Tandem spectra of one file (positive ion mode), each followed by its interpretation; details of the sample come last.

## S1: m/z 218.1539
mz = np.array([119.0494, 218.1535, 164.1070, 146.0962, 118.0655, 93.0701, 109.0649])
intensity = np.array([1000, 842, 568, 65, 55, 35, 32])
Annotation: Ion C14H20NO+, likely [M+H]+ of C14H19NO; structure open. Likely class: Benzene and substituted derivatives. Confidence 0.98. Retention 9.4 min.
Peak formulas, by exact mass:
  218.1535 = C14H20NO+ precursor
  164.1070 = C10H14NO+ (C4H6 lost)
  146.0962 = C10H12N+ (C4H8O lost)
  119.0494 = C8H7O+ (C6H13N lost)
  118.0655 = C8H8N+ (C6H12O lost)

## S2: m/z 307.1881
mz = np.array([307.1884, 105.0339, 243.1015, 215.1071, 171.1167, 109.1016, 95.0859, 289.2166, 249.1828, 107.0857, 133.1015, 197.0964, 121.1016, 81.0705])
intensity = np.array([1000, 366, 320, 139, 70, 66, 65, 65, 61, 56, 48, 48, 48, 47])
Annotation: Ion formula C16H28NaO4+; adduct and structure open. This ion alone may not settle the call. Confidence 0.92. Retention 9.5 min.
Peak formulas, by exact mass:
  307.1884 = C16H28NaO4+ precursor
  249.1828 = C14H26NaO2+ (C2H2O2 lost)
  171.1167 = C13H15+ (C3H13NaO4 lost)
  133.1015 = C10H13+ (C6H15NaO4 lost)
  121.1016 = C9H13+ (C7H15NaO4 lost)
  109.1016 = C8H13+ (C8H15NaO4 lost)
  107.0857 = C8H11+
  105.0339 = C7H5O+
  95.0859 = C7H11+
  81.0705 = C6H9+

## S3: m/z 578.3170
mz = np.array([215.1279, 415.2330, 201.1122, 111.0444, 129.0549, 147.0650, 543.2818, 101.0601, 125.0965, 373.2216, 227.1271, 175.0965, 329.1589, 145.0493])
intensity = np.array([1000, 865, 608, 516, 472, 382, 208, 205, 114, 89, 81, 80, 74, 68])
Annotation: Ion C27H48NO12+, likely [M+NH4]+ of C27H44O12; structure open. Likely class: Carboxylic acids and derivatives. Confidence 0.95. Retention 9.3 min.
Peak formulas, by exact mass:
  543.2818 = C27H43O11+ (H2O + NH3 lost)
  415.2330 = C21H35O8+ (C6H13NO4 lost)
  215.1279 = C11H19O4+
  201.1122 = C10H17O4+
  175.0965 = C8H15O4+
  147.0650 = C6H11O4+
  145.0493 = C6H9O4+
  129.0549 = C6H9O3+
  125.0965 = C8H13O+
  111.0444 = C6H7O2+
  101.0601 = C5H9O2+

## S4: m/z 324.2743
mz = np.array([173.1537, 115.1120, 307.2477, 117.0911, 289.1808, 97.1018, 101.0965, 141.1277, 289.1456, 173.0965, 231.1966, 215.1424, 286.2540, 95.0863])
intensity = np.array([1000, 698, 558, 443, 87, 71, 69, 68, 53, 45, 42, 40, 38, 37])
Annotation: Ion C16H38NO5+, likely [M+NH4]+ of C16H34O5; structure open. Likely class: Organooxygen compounds. Confidence 0.99. Retention 9.1 min.
Peak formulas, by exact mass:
  307.2477 = C16H35O5+ (NH3 lost)
  231.1966 = C13H27O3+ (C3H11NO2 lost)
  173.1537 = C10H21O2+ (C6H17NO3 lost)
  141.1277 = C9H17O+ (C7H21NO4 lost)
  117.0911 = C6H13O2+
  115.1120 = C7H15O+
  101.0965 = C6H13O+
  97.1018 = C7H13+
Ranked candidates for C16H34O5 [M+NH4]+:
  CCCCOCC(C)OCC(C)OCC(C)OCC(C)O (0.45)
  3-[3-[3-(3-butoxypropoxy)propoxy]propoxy]propan-1-ol, CCCCOCCCOCCCOCCCOCCCO (0.16)
  2-[2-[2-(2-butoxypropoxy)propoxy]propoxy]propan-1-ol, CCCCOC(C)COC(C)COC(C)COC(C)CO (0.04)
  none of these (0.35)

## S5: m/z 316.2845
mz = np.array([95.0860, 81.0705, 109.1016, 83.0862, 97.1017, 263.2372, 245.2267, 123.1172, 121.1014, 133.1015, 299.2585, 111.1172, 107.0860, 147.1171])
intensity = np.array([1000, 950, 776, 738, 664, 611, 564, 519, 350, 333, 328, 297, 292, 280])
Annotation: Ion formula C18H38NO3+; adduct and structure open. Confidence 1.00. Retention 9.5 min.
Peak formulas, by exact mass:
  299.2585 = C18H35O3+ (NH3 lost)
  263.2372 = C18H31O+ (2 H2O + NH3 lost)
  245.2267 = C18H29+ (H9NO3 lost)
  147.1171 = C11H15+ (C7H23NO3 lost)
  133.1015 = C10H13+ (C8H25NO3 lost)
  123.1172 = C9H15+ (C9H23NO3 lost)
  121.1014 = C9H13+ (C9H25NO3 lost)
  111.1172 = C8H15+
  109.1016 = C8H13+
  107.0860 = C8H11+
  97.1017 = C7H13+
  95.0860 = C7H11+
  83.0862 = C6H11+
  81.0705 = C6H9+

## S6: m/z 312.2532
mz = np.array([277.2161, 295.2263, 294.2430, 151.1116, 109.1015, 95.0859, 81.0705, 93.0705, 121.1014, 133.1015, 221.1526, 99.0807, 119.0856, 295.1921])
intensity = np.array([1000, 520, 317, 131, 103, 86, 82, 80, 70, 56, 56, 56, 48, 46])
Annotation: Ion formula C18H34NO3+; adduct and structure open. Confidence 1.00. Retention 9.5 min.
Peak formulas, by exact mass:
  294.2430 = C18H32NO2+ (H2O lost)
  277.2161 = C18H29O2+ (H2O + NH3 lost)
  151.1116 = C10H15O+ (C8H19NO2 lost)
  133.1015 = C10H13+ (C8H21NO3 lost)
  121.1014 = C9H13+ (C9H21NO3 lost)
  119.0856 = C9H11+ (C9H23NO3 lost)
  109.1015 = C8H13+
  99.0807 = C6H11O+
  95.0859 = C7H11+
  93.0705 = C7H9+
  81.0705 = C6H9+

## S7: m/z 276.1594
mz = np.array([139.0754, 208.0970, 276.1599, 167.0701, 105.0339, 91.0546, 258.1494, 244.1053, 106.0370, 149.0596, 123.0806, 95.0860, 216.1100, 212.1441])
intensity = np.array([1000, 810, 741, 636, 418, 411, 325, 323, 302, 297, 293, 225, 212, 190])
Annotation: Ion formula C16H22NO3+; adduct and structure open. Confidence 0.99. Retention 9.5 min.
Peak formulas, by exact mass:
  276.1599 = C16H22NO3+ precursor
  258.1494 = C16H20NO2+ (H2O lost)
  212.1441 = C15H18N+ (CH2O2 + H2O lost)
  208.0970 = C11H14NO3+ (C5H8 lost)
  167.0701 = C9H11O3+ (C7H11N lost)
  149.0596 = C9H9O2+ (C7H13NO lost)
  139.0754 = C8H11O2+ (C8H11NO lost)
  123.0806 = C8H11O+ (C8H11NO2 lost)
  105.0339 = C7H5O+ (C9H17NO2 lost)
  95.0860 = C7H11+ (C9H11NO3 lost)
  91.0546 = C7H7+ (C9H15NO3 lost)

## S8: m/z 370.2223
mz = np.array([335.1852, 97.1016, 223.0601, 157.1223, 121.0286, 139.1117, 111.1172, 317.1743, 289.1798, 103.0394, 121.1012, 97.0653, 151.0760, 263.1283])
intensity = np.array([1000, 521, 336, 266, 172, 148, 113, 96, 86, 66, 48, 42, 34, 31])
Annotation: Ion C19H32NO6+, likely [M+NH4]+ of C19H28O6; structure open. Confidence 0.97. Retention 9.0 min.
Peak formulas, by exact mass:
  335.1852 = C19H27O5+ (H2O + NH3 lost)
  289.1798 = C18H25O3+ (CH7NO3 lost)
  157.1223 = C9H17O2+
  139.1117 = C9H15O+
  121.1012 = C9H13+
  121.0286 = C7H5O2+
  111.1172 = C8H15+
  103.0394 = C4H7O3+
  97.1016 = C7H13+
  97.0653 = C6H9O+

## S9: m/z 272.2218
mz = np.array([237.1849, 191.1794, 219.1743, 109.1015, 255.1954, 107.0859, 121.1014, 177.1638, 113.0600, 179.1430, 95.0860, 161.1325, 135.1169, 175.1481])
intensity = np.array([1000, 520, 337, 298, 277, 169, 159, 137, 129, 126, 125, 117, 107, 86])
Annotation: Level 3: related to the [M+NH4]+ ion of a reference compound, CC(=CC1CCC(C)C2CCC3(C)OC123)C(=O)O, with +H4 (+4.0313 Da). That gives C15H26O3 ([M+NH4]+). The formula is firmer than the structure. Retention 9.2 min.
Peak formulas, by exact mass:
  237.1849 = C15H25O2+ (H2O + NH3 lost)
  219.1743 = C15H23O+ (2 H2O + NH3 lost)
  191.1794 = C14H23+ (CH7NO3 lost)
  179.1430 = C12H19O+ (C3H11NO2 lost)
  177.1638 = C13H21+ (C2H9NO3 lost)
  175.1481 = C13H19+ (C2H11NO3 lost)
  161.1325 = C12H17+ (C3H13NO3 lost)
  135.1169 = C10H15+ (C5H15NO3 lost)
  121.1014 = C9H13+ (C6H17NO3 lost)
  109.1015 = C8H13+ (C7H17NO3 lost)
  107.0859 = C8H11+ (C7H19NO3 lost)
  95.0860 = C7H11+ (C8H19NO3 lost)

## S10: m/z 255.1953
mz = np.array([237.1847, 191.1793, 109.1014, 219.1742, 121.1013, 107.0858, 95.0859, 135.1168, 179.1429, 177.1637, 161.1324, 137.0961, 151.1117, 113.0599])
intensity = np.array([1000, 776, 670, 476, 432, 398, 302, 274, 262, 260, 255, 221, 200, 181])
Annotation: Ion formula C15H27O3+; adduct and structure open. Confidence 1.00. Retention 9.2 min.
Peak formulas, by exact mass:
  237.1847 = C15H25O2+ (H2O lost)
  219.1742 = C15H23O+ (2 H2O lost)
  191.1793 = C14H23+ (CH2O2 + H2O lost)
  179.1429 = C12H19O+ (C3H8O2 lost)
  177.1637 = C13H21+ (C2H6O3 lost)
  161.1324 = C12H17+ (C3H10O3 lost)
  151.1117 = C10H15O+ (C5H12O2 lost)
  137.0961 = C9H13O+ (C6H14O2 lost)
  135.1168 = C10H15+ (C5H12O3 lost)
  121.1013 = C9H13+ (C6H14O3 lost)
  113.0599 = C6H9O2+ (C9H18O lost)
  109.1014 = C8H13+ (C7H14O3 lost)
  107.0858 = C8H11+ (C7H16O3 lost)
  95.0859 = C7H11+ (C8H16O3 lost)

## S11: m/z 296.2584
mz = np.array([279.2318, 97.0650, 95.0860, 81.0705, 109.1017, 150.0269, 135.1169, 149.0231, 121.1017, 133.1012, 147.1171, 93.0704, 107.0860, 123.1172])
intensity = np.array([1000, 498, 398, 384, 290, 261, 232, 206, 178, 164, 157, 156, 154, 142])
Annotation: Unassigned. Retention 9.0 min.

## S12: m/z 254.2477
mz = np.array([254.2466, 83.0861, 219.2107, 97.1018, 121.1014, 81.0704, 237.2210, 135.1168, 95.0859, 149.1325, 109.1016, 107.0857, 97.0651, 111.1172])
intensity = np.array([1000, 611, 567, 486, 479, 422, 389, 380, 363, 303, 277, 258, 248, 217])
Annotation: Unknown. Retention 9.7 min.

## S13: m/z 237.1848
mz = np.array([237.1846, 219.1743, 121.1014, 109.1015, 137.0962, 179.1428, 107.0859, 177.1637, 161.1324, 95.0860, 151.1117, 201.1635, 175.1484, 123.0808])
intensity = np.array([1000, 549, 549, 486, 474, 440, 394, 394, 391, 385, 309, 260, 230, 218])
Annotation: Ion formula C15H25O2+; adduct and structure open. Likely class: Prenol lipids. Confidence 1.00. Retention 9.3 min.
Peak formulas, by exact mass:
  237.1846 = C15H25O2+ precursor
  219.1743 = C15H23O+ (H2O lost)
  201.1635 = C15H21+ (2 H2O lost)
  179.1428 = C12H19O+ (C3H6O lost)
  177.1637 = C13H21+ (C2H4O2 lost)
  175.1484 = C13H19+ (C2H6O2 lost)
  161.1324 = C12H17+ (C3H8O2 lost)
  151.1117 = C10H15O+ (C5H10O lost)
  137.0962 = C9H13O+ (C6H12O lost)
  123.0808 = C8H11O+ (C7H14O lost)
  121.1014 = C9H13+ (C6H12O2 lost)
  109.1015 = C8H13+ (C7H12O2 lost)
  107.0859 = C8H11+ (C7H14O2 lost)
  95.0860 = C7H11+ (C8H14O2 lost)

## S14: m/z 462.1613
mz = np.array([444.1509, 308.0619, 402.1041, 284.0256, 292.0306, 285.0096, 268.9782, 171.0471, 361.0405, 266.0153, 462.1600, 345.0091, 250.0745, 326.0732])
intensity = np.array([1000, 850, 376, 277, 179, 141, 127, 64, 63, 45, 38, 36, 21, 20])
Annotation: Precursor ion composition C19H28NO12+; no structure assigned. Retention 9.6 min.
Peak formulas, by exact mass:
  462.1600 = C19H28NO12+ precursor
  444.1509 = C19H26NO11+ (H2O lost)
  402.1041 = C16H20NO11+ (C3H8O lost)
  361.0405 = C13H13O12+ (C6H15N lost)
  308.0619 = C10H14NO10+ (C9H14O2 lost)
  292.0306 = C9H10NO10+ (C10H18O2 lost)
  285.0096 = C7H9O12+ (C12H19N lost)
  284.0256 = C7H10NO11+ (C12H18O lost)
  268.9782 = C6H5O12+ (C13H23N lost)
  266.0153 = C7H8NO10+ (C12H20O2 lost)

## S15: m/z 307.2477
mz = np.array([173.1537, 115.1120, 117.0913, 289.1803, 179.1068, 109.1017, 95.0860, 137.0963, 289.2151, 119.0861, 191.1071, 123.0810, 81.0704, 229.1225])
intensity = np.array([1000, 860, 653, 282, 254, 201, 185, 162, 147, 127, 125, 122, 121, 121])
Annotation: Ion C16H35O5+, likely [M+H]+ of C16H34O5; structure open. Likely class: Organooxygen compounds. Confidence 0.95. Retention 9.1 min.
Peak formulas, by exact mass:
  173.1537 = C10H21O2+ (C6H14O3 lost)
  137.0963 = C9H13O+ (C7H22O4 lost)
  123.0810 = C8H11O+ (C8H24O4 lost)
  119.0861 = C9H11+ (C7H24O5 lost)
  117.0913 = C6H13O2+ (C10H22O3 lost)
  115.1120 = C7H15O+ (C9H20O4 lost)
  109.1017 = C8H13+ (C8H22O5 lost)
  95.0860 = C7H11+
  81.0704 = C6H9+
Ranked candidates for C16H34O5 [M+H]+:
  CCCCOCC(C)OCC(C)OCC(C)OCC(C)O (0.09)
  2-[2-[2-(2-butoxypropoxy)propoxy]propoxy]propan-1-ol, CCCCOC(C)COC(C)COC(C)COC(C)CO (0.03)
  none of these (0.88)

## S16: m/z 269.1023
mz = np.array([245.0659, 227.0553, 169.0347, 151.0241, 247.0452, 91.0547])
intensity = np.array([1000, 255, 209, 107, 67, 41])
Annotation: No annotation. Retention 9.0 min.

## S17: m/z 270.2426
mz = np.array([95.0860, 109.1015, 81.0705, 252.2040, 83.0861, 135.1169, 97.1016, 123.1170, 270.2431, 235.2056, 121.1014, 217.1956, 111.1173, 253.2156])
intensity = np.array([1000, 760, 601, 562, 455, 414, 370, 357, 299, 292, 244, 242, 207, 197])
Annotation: Ion formula C16H32NO2+; adduct and structure open. Confidence 0.99. Retention 9.7 min.
Peak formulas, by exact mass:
  270.2431 = C16H32NO2+ precursor
  235.2056 = C16H27O+ (H2O + NH3 lost)
  217.1956 = C16H25+ (2 H2O + NH3 lost)
  135.1169 = C10H15+ (C6H17NO2 lost)
  123.1170 = C9H15+ (C7H17NO2 lost)
  121.1014 = C9H13+ (C7H19NO2 lost)
  111.1173 = C8H15+ (C8H17NO2 lost)
  109.1015 = C8H13+ (C8H19NO2 lost)
  97.1016 = C7H13+ (C9H19NO2 lost)
  95.0860 = C7H11+ (C9H21NO2 lost)
  83.0861 = C6H11+ (C10H21NO2 lost)
  81.0705 = C6H9+ (C10H23NO2 lost)

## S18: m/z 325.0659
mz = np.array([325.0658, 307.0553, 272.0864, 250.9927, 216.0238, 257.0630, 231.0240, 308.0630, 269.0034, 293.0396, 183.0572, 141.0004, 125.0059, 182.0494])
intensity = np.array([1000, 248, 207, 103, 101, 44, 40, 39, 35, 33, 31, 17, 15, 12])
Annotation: Ion C16H18ClO3S+, likely [M+H]+ of C16H17ClO3S; structure open. Confidence 0.92. Retention 9.0 min.
Peak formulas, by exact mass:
  325.0658 = C16H18ClO3S+ precursor
  308.0630 = C16H17ClO2S+•
  307.0553 = C16H16ClO2S+ (H2O lost)
  293.0396 = C15H14ClO2S+ (CH4O lost)
  272.0864 = C16H16O2S+•
  269.0034 = C12H10ClO3S+ (C4H8 lost)
  257.0630 = C15H13O2S+ (CH5ClO lost)
  250.9927 = C12H8ClO2S+ (C4H10O lost)
  231.0240 = C10H12ClO2S+ (C6H6O lost)
  216.0238 = C12H8O2S+•
  183.0572 = C10H12ClO+ (C6H6O2S lost)
  141.0004 = C6H5O2S+ (C10H13ClO lost)
  125.0059 = C6H5OS+

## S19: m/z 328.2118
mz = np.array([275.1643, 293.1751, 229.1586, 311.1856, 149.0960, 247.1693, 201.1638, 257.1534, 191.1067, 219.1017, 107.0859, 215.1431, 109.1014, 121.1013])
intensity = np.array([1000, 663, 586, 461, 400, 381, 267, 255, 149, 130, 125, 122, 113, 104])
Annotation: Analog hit: Isolactarorufin | CC1(C)CC2C(C1)C(C)(O)C13CC1(COC3=O)C2O | [M+NH4]+ | delta +44.0262 | +C2H4O. Likely C17H26O5, observed as [M+NH4]+. The link is tentative. Retention 9.0 min.
Peak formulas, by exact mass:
  311.1856 = C17H27O5+ (NH3 lost)
  293.1751 = C17H25O4+ (H2O + NH3 lost)
  275.1643 = C17H23O3+ (2 H2O + NH3 lost)
  257.1534 = C17H21O2+ (H9NO3 lost)
  247.1693 = C16H23O2+ (CH7NO3 lost)
  229.1586 = C16H21O+ (CH9NO4 lost)
  215.1431 = C15H19O+ (C2H11NO4 lost)
  149.0960 = C10H13O+ (C7H17NO4 lost)
  121.1013 = C9H13+
  107.0859 = C8H11+

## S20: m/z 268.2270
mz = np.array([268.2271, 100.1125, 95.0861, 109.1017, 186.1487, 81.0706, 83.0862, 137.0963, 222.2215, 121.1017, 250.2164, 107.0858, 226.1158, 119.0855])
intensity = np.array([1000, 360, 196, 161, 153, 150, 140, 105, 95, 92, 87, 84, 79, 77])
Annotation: Ion formula C16H30NO2+; adduct and structure open. Confidence 0.98. Retention 9.4 min.
Peak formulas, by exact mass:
  268.2271 = C16H30NO2+ precursor
  250.2164 = C16H28NO+ (H2O lost)
  222.2215 = C15H28N+ (CH2O2 lost)
  186.1487 = C10H20NO2+ (C6H10 lost)
  137.0963 = C9H13O+ (C7H17NO lost)
  121.1017 = C9H13+ (C7H17NO2 lost)
  119.0855 = C9H11+ (C7H19NO2 lost)
  109.1017 = C8H13+ (C8H17NO2 lost)
  107.0858 = C8H11+ (C8H19NO2 lost)
  100.1125 = C6H14N+ (C10H16O2 lost)
  95.0861 = C7H11+ (C9H19NO2 lost)
  83.0862 = C6H11+ (C10H19NO2 lost)
  81.0706 = C6H9+ (C10H21NO2 lost)

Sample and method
Acquired on: Q Exactive
Run type: blank
Method: C18 reverse phase, Q Exactive
Project: DOM samples from Aruba 2019
Keywords: dissolved organic matter
Accession: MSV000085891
